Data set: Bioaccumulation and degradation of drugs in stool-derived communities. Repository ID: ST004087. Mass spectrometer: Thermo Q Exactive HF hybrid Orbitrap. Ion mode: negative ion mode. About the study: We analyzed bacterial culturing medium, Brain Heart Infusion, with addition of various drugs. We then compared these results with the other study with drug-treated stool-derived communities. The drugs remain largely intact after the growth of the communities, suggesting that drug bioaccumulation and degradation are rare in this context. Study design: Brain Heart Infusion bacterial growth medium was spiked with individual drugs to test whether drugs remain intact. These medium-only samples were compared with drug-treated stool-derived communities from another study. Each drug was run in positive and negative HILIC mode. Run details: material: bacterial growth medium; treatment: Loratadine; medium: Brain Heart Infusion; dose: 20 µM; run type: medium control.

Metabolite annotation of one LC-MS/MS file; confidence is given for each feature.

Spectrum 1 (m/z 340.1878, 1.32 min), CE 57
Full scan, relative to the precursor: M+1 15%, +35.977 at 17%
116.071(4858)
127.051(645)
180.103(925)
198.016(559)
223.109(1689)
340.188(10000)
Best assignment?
The ion is C16H26N3O5-.

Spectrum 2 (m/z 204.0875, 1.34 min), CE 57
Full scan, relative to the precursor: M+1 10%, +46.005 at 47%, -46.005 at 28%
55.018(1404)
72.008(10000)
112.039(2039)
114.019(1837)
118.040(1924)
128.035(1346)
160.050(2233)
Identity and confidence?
The ion is C8H14NO5-. Likely class: Carboxylic acids and derivatives.

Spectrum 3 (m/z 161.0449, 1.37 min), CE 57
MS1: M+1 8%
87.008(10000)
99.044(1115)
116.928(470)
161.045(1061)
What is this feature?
The ion is C6H9O5-.

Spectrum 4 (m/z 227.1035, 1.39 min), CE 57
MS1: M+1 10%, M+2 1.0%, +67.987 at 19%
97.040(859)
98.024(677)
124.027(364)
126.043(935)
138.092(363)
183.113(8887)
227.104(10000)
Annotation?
The ion is C10H15N2O4-. Possibly formed in the source.

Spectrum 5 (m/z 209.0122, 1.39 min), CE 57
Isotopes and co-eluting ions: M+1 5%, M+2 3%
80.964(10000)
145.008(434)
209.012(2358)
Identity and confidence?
Likely formula C6H10O6S ([M-H]-, ion C6H9O6S-).

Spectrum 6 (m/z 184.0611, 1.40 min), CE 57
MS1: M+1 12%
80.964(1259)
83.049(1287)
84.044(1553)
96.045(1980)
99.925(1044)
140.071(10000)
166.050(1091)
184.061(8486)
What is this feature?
Likely formula C8H11NO4 ([M-H]-, ion C8H10NO4-).

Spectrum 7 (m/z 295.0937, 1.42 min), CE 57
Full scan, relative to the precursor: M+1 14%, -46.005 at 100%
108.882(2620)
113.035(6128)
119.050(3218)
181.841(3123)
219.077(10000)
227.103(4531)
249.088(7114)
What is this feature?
The ion is C13H15N2O6-.

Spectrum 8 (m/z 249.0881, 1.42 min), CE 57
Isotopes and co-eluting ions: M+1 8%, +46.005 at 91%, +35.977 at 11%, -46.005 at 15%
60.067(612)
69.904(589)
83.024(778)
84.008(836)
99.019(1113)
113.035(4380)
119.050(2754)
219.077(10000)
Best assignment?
The ion is C12H13N2O4-.

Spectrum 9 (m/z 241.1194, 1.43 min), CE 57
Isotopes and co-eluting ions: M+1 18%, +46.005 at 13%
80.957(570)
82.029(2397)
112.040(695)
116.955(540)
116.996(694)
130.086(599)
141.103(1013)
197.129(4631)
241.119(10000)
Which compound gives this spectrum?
The ion is C11H17N2O4-. Likely class: Carboxylic acids and derivatives.

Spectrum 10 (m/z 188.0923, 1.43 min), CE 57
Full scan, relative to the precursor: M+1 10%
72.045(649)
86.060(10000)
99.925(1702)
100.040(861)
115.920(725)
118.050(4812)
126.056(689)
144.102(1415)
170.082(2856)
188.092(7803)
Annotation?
Likely formula C8H15NO4 ([M-H]-, ion C8H14NO4-).
Possible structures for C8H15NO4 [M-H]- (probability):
- 2 -(Butylamido)-4-hydroxybutanoic acid, CCCC(=O)NC(CCO)C(=O)O: 0.20
- 4-hydroxy-2-(2-methylpropanoylamino)butanoic acid, CC(C)C(=O)NC(CCO)C(=O)O (in silico): 0.03
- not listed: 0.77

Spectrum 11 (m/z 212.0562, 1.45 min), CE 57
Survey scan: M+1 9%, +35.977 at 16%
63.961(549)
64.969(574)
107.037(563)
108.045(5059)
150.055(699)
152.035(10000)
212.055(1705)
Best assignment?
The ion is C9H10NO5-.

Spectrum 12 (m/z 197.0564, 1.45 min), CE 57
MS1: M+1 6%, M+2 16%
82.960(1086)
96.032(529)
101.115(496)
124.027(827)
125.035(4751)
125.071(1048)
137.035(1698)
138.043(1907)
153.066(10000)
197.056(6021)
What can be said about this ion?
The ion is C8H9N2O4-.

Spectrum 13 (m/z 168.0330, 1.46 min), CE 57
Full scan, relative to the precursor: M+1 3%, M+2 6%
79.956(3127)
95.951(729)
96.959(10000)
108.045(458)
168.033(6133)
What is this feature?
Likely formula C4H11NO4S ([M-H]-, ion C4H10NO4S-).
Possible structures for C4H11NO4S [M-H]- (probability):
- [2-(dimethylamino)ethoxy]sulfonic acid, CN(C)CCOS(=O)(=O)O: 0.18
- 2-(ethylamino)ethyl hydrogen sulfate, CCNCCOS(=O)(=O)O: 0.07
- (2-amino-2-methylpropyl) hydrogen sulfate, CC(C)(N)COS(=O)(=O)O: 0.03
- not listed: 0.72

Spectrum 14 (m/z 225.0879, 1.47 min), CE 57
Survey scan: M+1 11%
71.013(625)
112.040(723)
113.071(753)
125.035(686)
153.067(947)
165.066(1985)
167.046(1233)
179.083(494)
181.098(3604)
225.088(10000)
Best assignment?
The ion is C10H13N2O4-.

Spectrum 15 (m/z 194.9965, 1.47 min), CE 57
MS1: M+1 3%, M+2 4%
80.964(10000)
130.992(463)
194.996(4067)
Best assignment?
Likely formula C5H8O6S ([M-H]-, ion C5H7O6S-).
Possible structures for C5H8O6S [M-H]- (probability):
- O=C(O)C(=O)CCCS(=O)(=O)O (in silico): 0.07
- 2-oxo-4-sulfopentanoic acid, CC(CC(=O)C(=O)O)S(=O)(=O)O: 0.05
- COC(=O)C(=O)CCS(=O)(=O)O (in silico): 0.03
- not listed: 0.85

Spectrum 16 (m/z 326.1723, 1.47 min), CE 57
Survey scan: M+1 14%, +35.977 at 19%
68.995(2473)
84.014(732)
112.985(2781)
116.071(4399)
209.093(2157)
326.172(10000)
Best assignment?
The ion is C15H24N3O5-.

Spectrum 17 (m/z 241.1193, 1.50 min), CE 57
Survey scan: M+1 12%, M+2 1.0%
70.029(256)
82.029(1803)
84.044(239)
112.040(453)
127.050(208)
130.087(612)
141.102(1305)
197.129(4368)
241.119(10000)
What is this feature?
The ion is C11H17N2O4-.

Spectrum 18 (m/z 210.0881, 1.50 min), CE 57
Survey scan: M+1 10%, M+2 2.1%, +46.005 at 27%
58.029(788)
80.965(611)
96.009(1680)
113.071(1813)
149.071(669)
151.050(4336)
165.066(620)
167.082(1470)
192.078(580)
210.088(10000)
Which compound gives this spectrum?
The ion is C9H12N3O3-.

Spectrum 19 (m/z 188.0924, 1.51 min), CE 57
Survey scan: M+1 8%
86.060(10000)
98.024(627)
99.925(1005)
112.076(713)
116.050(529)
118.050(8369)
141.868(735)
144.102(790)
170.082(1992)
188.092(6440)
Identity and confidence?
Likely formula C8H15NO4 ([M-H]-, ion C8H14NO4-).
Possible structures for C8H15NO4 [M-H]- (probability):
- 2 -(Butylamido)-4-hydroxybutanoic acid, CCCC(=O)NC(CCO)C(=O)O: 0.19
- 4-hydroxy-2-(2-methylpropanoylamino)butanoic acid, CC(C)C(=O)NC(CCO)C(=O)O (in silico): 0.03
- not listed: 0.78

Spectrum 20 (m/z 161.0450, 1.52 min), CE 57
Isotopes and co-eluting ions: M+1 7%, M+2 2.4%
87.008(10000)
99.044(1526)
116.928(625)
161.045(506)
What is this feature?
The ion is C6H9O5-.
